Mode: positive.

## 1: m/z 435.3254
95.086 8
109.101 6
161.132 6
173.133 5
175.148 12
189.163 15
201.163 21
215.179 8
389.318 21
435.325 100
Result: Composition C30H43O2+; not identified further. Class: Prenol lipids. (p = 1.00). Retention time: 393 s.
Fragment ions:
m/z 435.325 precursor
m/z 389.318 C29H41+ (loss of CH2O2)
m/z 215.179 C16H23+
m/z 201.163 C15H21+
m/z 189.163 C14H21+
m/z 175.148 C13H19+
m/z 173.133 C13H17+
m/z 161.132 C12H17+
m/z 109.101 C8H13+
m/z 95.086 C7H11+

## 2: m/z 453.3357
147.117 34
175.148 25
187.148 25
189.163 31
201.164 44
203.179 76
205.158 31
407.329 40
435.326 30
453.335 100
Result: Composition C30H45O3+; not identified further. Class: Prenol lipids. (p = 1.00). Retention time: 393 s.
Fragment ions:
m/z 453.335 precursor
m/z 435.326 C30H43O2+ (loss of H2O)
m/z 407.329 C29H43O+ (loss of CH2O2)
m/z 205.158 C14H21O+
m/z 203.179 C15H23+
m/z 201.164 C15H21+
m/z 189.163 C14H21+
m/z 187.148 C14H19+
m/z 175.148 C13H19+
m/z 147.117 C11H15+

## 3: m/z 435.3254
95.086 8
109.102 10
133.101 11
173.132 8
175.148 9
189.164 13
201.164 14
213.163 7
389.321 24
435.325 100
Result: Composition C30H43O2+; not identified further. Class: Prenol lipids. (p = 1.00). Retention time: 394 s.
Fragment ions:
m/z 435.325 precursor
m/z 389.321 C29H41+ (loss of CH2O2)
m/z 213.163 C16H21+
m/z 201.164 C15H21+
m/z 189.164 C14H21+
m/z 175.148 C13H19+
m/z 173.132 C13H17+
m/z 133.101 C10H13+
m/z 109.102 C8H13+
m/z 95.086 C7H11+

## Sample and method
Organism: Gardenia jasminoides
Acquired on: Orbitrap Fusion
Setting: botanical garden, adult live plants
Material: stem
Project: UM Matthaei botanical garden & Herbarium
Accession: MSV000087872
